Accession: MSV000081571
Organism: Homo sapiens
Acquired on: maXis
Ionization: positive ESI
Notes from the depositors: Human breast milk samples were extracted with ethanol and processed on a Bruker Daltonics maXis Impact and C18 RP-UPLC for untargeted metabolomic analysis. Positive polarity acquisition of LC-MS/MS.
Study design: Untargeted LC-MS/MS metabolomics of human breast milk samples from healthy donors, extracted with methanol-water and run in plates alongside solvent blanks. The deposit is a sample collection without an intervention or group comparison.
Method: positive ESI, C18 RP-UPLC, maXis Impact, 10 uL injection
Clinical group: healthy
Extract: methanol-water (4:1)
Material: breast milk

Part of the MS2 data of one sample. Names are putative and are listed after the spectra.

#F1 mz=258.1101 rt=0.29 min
mz:86.098 abundance:8
mz:98.984 abundance:30 assignment:H4O4P+
mz:104.107 abundance:51 assignment:C5H14NO+ choline
mz:105.108 abundance:2
mz:125.000 abundance:100 assignment:C2H6O4P+
mz:143.008 abundance:4
mz:166.062 abundance:5
mz:181.028 abundance:3
mz:184.073 abundance:68 assignment:C5H15NO4P+ phosphocholine head group
mz:185.078 abundance:5
#F2 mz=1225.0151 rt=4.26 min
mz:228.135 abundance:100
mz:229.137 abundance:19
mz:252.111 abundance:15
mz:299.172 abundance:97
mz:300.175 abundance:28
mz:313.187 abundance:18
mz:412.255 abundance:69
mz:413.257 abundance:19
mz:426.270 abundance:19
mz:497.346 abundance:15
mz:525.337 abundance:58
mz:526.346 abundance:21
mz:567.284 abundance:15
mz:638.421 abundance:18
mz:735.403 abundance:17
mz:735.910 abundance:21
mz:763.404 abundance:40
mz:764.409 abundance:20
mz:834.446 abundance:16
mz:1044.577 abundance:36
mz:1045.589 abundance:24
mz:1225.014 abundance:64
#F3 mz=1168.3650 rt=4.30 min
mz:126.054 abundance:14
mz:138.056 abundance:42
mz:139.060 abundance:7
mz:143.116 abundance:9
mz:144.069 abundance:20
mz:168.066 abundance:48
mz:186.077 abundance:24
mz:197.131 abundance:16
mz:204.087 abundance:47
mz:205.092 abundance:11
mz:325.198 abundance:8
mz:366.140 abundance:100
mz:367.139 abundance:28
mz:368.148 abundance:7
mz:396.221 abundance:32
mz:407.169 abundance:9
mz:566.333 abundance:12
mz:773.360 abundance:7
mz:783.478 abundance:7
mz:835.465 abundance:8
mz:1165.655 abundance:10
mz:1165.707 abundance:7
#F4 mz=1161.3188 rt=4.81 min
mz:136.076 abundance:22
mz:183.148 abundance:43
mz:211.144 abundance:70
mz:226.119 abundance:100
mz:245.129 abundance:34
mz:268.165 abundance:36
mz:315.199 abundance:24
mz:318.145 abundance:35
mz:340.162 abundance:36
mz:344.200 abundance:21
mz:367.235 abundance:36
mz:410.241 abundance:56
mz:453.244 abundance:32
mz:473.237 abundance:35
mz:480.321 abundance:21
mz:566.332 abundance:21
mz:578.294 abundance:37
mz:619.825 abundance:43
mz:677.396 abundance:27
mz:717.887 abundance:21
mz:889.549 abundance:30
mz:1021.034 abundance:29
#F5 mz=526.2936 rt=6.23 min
mz:81.072 abundance:7
mz:105.068 abundance:19
mz:119.083 abundance:9
mz:131.086 abundance:15 assignment:C10H11+
mz:133.107 abundance:11
mz:136.121 abundance:7
mz:149.060 abundance:8 assignment:C9H9O2+
mz:164.986 abundance:7
mz:186.075 abundance:10
mz:219.188 abundance:7
mz:229.113 abundance:7
mz:265.129 abundance:8
mz:278.880 abundance:7
mz:337.419 abundance:8
mz:338.278 abundance:10
mz:354.178 abundance:7
mz:354.275 abundance:11
mz:373.082 abundance:7
mz:383.074 abundance:7
mz:385.272 abundance:100
mz:386.275 abundance:37
mz:387.277 abundance:7
#F6 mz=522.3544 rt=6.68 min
mz:104.108 abundance:13 assignment:C5H14NO+
mz:124.998 abundance:8
mz:184.073 abundance:100 assignment:C5H15NO4P+
mz:185.078 abundance:7
mz:199.036 abundance:3
mz:212.934 abundance:2
mz:304.996 abundance:2
mz:307.140 abundance:2
mz:328.725 abundance:2
mz:333.141 abundance:2
mz:368.658 abundance:2
mz:369.066 abundance:2
mz:522.354 abundance:12 assignment:precursor
#F7 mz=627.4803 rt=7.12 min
mz:112.028 abundance:6
mz:217.127 abundance:14
mz:223.049 abundance:7
mz:322.226 abundance:12
mz:322.728 abundance:7
mz:323.227 abundance:2
mz:325.235 abundance:100 assignment:C17H34NaO4+
mz:326.239 abundance:20
mz:327.241 abundance:2
mz:359.211 abundance:3
mz:377.221 abundance:3
#F8 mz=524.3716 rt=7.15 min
mz:104.107 abundance:16 assignment:C5H14NO+
mz:125.000 abundance:4
mz:184.074 abundance:100 assignment:C5H15NO4P+
mz:185.078 abundance:6
mz:341.303 abundance:10
mz:506.361 abundance:6 assignment:C26H53NO6P+
mz:524.371 abundance:15 assignment:precursor
#F9 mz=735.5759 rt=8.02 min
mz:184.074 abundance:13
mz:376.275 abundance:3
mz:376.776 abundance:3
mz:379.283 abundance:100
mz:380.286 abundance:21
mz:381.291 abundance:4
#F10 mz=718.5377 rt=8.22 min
mz:93.061 abundance:3
mz:95.092 abundance:3
mz:109.104 abundance:7
mz:135.116 abundance:4
mz:137.131 abundance:4
mz:149.136 abundance:4
mz:184.073 abundance:48 assignment:C5H15NO4P+
mz:184.960 abundance:3
mz:185.080 abundance:5
mz:190.961 abundance:3
mz:226.068 abundance:3
mz:239.236 abundance:4 assignment:C16H31O+
mz:265.252 abundance:6 assignment:C18H33O+
mz:282.285 abundance:4
mz:337.204 abundance:5
mz:339.287 abundance:5
mz:384.079 abundance:3
mz:539.413 abundance:3
mz:542.599 abundance:3
mz:577.520 abundance:100 assignment:C37H69O4+
mz:578.523 abundance:36
mz:579.529 abundance:14
#F11 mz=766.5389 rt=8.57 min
mz:109.101 abundance:7 assignment:C8H13+
mz:120.964 abundance:18
mz:121.102 abundance:10 assignment:C9H13+
mz:163.148 abundance:8 assignment:C12H19+
mz:164.010 abundance:35 assignment:C4H7NO4P+
mz:184.074 abundance:39 assignment:C5H15NO4P+
mz:187.144 abundance:7
mz:203.184 abundance:9
mz:265.255 abundance:9
mz:308.296 abundance:7 assignment:C20H38NO+
mz:330.279 abundance:13 assignment:C22H36NO+
mz:339.291 abundance:20 assignment:C21H39O3+
mz:340.298 abundance:9
mz:341.309 abundance:29 assignment:C24H39N+•
mz:361.290 abundance:8 assignment:C27H37+
mz:603.543 abundance:21
mz:625.521 abundance:100 assignment:C41H69O4+
mz:626.526 abundance:41
mz:627.539 abundance:48
mz:628.539 abundance:23 assignment:C41H72O4+•
mz:723.503 abundance:19
mz:766.535 abundance:20 assignment:precursor
#F12 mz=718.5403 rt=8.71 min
mz:83.089 abundance:2
mz:109.101 abundance:3
mz:123.118 abundance:4
mz:125.134 abundance:2
mz:143.028 abundance:2
mz:151.156 abundance:3
mz:184.075 abundance:22 assignment:C12H10NO+
mz:185.074 abundance:5
mz:237.224 abundance:3
mz:239.238 abundance:12
mz:265.257 abundance:6
mz:280.300 abundance:2
mz:282.286 abundance:3
mz:339.294 abundance:3
mz:380.762 abundance:2
mz:393.228 abundance:2
mz:473.148 abundance:2
mz:478.325 abundance:2
mz:575.508 abundance:9
mz:577.521 abundance:100 assignment:C37H69O4+
mz:578.525 abundance:35
mz:579.528 abundance:10
#F13 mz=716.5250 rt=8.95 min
mz:95.089 abundance:5
mz:109.104 abundance:5
mz:121.100 abundance:3
mz:123.118 abundance:7
mz:135.114 abundance:4
mz:137.130 abundance:3
mz:163.149 abundance:3
mz:165.160 abundance:2
mz:184.074 abundance:21 assignment:C5H15NO4P+
mz:239.239 abundance:11
mz:265.253 abundance:6 assignment:C18H33O+
mz:266.258 abundance:3
mz:282.282 abundance:7
mz:306.280 abundance:5 assignment:C20H36NO+
mz:313.281 abundance:4
mz:337.278 abundance:12 assignment:C24H35N+•
mz:338.273 abundance:4
mz:575.507 abundance:100 assignment:C37H67O4+
mz:575.581 abundance:3
mz:576.507 abundance:31
mz:577.520 abundance:83 assignment:C37H69O4+
mz:578.524 abundance:25
#F14 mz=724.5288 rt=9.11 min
mz:99.084 abundance:15
mz:105.073 abundance:15
mz:121.101 abundance:12 assignment:C9H13+
mz:129.055 abundance:18 assignment:C6H9O3+
mz:135.121 abundance:16
mz:149.100 abundance:13
mz:184.074 abundance:29 assignment:C5H15NO4P+
mz:185.081 abundance:13 assignment:C9H13O4+
mz:203.178 abundance:41
mz:266.286 abundance:15
mz:269.225 abundance:14
mz:270.230 abundance:14
mz:279.268 abundance:29 assignment:C19H35O+
mz:281.282 abundance:15
mz:335.258 abundance:12 assignment:C21H35O3+
mz:336.261 abundance:13
mz:337.276 abundance:39 assignment:C24H35N+•
mz:361.275 abundance:100 assignment:C23H37O3+
mz:362.274 abundance:22
mz:364.262 abundance:33
mz:583.512 abundance:20
mz:666.476 abundance:20
#F15 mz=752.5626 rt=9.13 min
mz:146.980 abundance:7
mz:147.121 abundance:7
mz:149.139 abundance:9
mz:161.132 abundance:7 assignment:C12H17+
mz:184.074 abundance:100 assignment:C5H15NO4P+
mz:201.165 abundance:8
mz:203.181 abundance:14
mz:204.183 abundance:10
mz:294.319 abundance:8
mz:307.298 abundance:21 assignment:C21H39O+
mz:361.274 abundance:86 assignment:C23H37O3+
mz:362.278 abundance:45
mz:363.292 abundance:16 assignment:C26H37N+•
mz:364.265 abundance:7 assignment:C25H34NO+
mz:389.309 abundance:30 assignment:C28H39N+•
mz:390.313 abundance:13
mz:392.288 abundance:11
mz:570.522 abundance:23
mz:611.548 abundance:10
mz:612.545 abundance:16 assignment:C41H72O3+•
mz:694.507 abundance:12
mz:750.501 abundance:8
#F16 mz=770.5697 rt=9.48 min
mz:93.077 abundance:5
mz:120.969 abundance:7 assignment:C2H2O4P+
mz:121.101 abundance:5 assignment:C9H13+
mz:133.106 abundance:5
mz:137.130 abundance:4
mz:164.011 abundance:8 assignment:C4H7NO4P+
mz:184.075 abundance:24 assignment:C12H10NO+
mz:265.252 abundance:4 assignment:C18H33O+
mz:267.273 abundance:5
mz:332.296 abundance:6 assignment:C22H38NO+
mz:341.311 abundance:8
mz:364.301 abundance:4 assignment:C26H38N+
mz:442.243 abundance:4
mz:603.548 abundance:8 assignment:C36H76O4P+
mz:604.542 abundance:5
mz:626.525 abundance:16 assignment:C37H73NO4P+
mz:627.536 abundance:51 assignment:C41H71O4+
mz:628.541 abundance:28 assignment:C37H75NO4P+
mz:629.550 abundance:100 assignment:C41H73O4+
mz:630.554 abundance:50
mz:631.561 abundance:14
mz:729.481 abundance:7
#F17 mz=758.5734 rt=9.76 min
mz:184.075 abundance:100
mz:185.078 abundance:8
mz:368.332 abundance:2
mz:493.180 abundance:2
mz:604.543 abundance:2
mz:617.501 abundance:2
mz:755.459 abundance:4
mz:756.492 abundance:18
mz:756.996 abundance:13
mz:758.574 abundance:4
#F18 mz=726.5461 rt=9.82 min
mz:93.071 abundance:7
mz:107.087 abundance:8
mz:117.091 abundance:5 assignment:C6H13O2+
mz:121.100 abundance:7
mz:123.120 abundance:8
mz:155.014 abundance:6
mz:184.072 abundance:22
mz:263.243 abundance:5
mz:292.298 abundance:9
mz:306.282 abundance:8
mz:337.275 abundance:100 assignment:C21H37O3+
mz:338.280 abundance:33
mz:339.291 abundance:25 assignment:C21H39O3+
mz:340.298 abundance:6 assignment:C24H38N+
mz:361.277 abundance:5
mz:362.280 abundance:6 assignment:C19H41NO3P+
mz:364.261 abundance:6 assignment:C18H39NO4P+
mz:366.314 abundance:5
mz:390.276 abundance:23 assignment:C20H41NO4P+
mz:391.286 abundance:6 assignment:C24H39O4+
mz:585.534 abundance:10
mz:589.523 abundance:6
#F19 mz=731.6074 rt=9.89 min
mz:95.093 abundance:3
mz:147.120 abundance:3
mz:157.012 abundance:2
mz:184.075 abundance:100
mz:185.077 abundance:3
mz:245.230 abundance:2
mz:263.240 abundance:3
mz:295.287 abundance:2
mz:337.276 abundance:11
mz:338.271 abundance:4
mz:339.289 abundance:10 assignment:C21H39O3+
mz:340.294 abundance:8
mz:365.308 abundance:3
mz:366.266 abundance:2
mz:390.266 abundance:2
mz:561.437 abundance:2
mz:589.521 abundance:19
mz:590.525 abundance:4
mz:591.536 abundance:8
mz:592.542 abundance:2
mz:728.984 abundance:3
mz:731.603 abundance:3 assignment:precursor
#F20 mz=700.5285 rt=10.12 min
mz:97.065 abundance:5 assignment:C6H9O+
mz:109.101 abundance:11 assignment:C8H13+
mz:117.103 abundance:7
mz:155.042 abundance:5
mz:175.149 abundance:8 assignment:C13H19+
mz:184.073 abundance:25 assignment:C5H15NO4P+
mz:245.227 abundance:5 assignment:C18H29+
mz:263.236 abundance:13 assignment:C18H31O+
mz:266.294 abundance:5
mz:279.269 abundance:15 assignment:C19H35O+
mz:280.275 abundance:6
mz:306.286 abundance:6
mz:337.274 abundance:100 assignment:C21H37O3+
mz:338.278 abundance:24
mz:339.287 abundance:13
mz:340.288 abundance:5
mz:355.077 abundance:10
mz:364.258 abundance:15
mz:365.271 abundance:5 assignment:C22H37O4+
mz:372.105 abundance:5
mz:559.505 abundance:10
mz:682.585 abundance:5

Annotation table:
F1 (258.1101): C8H20NO6P, seen as [M+H]+. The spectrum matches Glycero-3-phosphocholine, C[N+](C)(C)CCOP(=O)([O-])OCC(O)CO (MSI level 2). Belongs to Lipids and lipid-like molecules / Glycerophospholipids.
F2 (1225.0151): Not annotated.
F3 (1168.3650): No confident match or formula.
F4 (1161.3188): Not annotated.
F5 (526.2936): [M+H]+ of LPE 22:6, C27H44NO7P (rule-based lipid annotation).
F6 (522.3544): [M+H]+ of LPC 18:1, C26H52NO7P (rule-based lipid annotation).
F7 (627.4803): Ion formula C34H68NaO8+; adduct and structure open. Class: Glycerolipids. Confidence 0.99.
F8 (524.3716): Lipid: LPC 18:0 (C26H54NO7P, [M+H]+).
F9 (735.5759): Ion formula C42H80NaO8+; adduct and structure open. Class: Glycerolipids.
F10 (718.5377): Ion formula C39H77NO8P+; adduct and structure open. Class: Glycerophospholipids.
F11 (766.5389): Ion formula C43H77NO8P+; adduct and structure open. Class: Glycerophospholipids.
F12 (718.5403): Ion formula C39H77NO8P+; adduct and structure open. Class: Glycerophospholipids.
F13 (716.5250): Ion formula C39H75NO8P+; adduct and structure open. Class: Glycerophospholipids.
F14 (724.5288): Ion formula C41H75NO7P+; adduct and structure open. Class: Glycerophospholipids.
F15 (752.5626): Ion formula C43H79NO7P+; adduct and structure open. Class: Glycerophospholipids.
F16 (770.5697): Ion formula C43H81NO8P+; adduct and structure open. Class: Glycerophospholipids.
F17 (758.5734): PC 34:2, C42H80NO8P, [M+H]+; phosphatidylcholine by its class-specific fragments. Sum composition; the individual chains are not resolved.
F18 (726.5461): Ion formula C41H77NO7P+; adduct and structure open. Class: Glycerophospholipids.
F19 (731.6074): Level 3: SM 36:1;O2 | C41H83N2O6P | [M+H]+.
F20 (700.5285): Ion formula C39H75NO7P+; adduct and structure open. Class: Glycerophospholipids. Confidence 1.00.
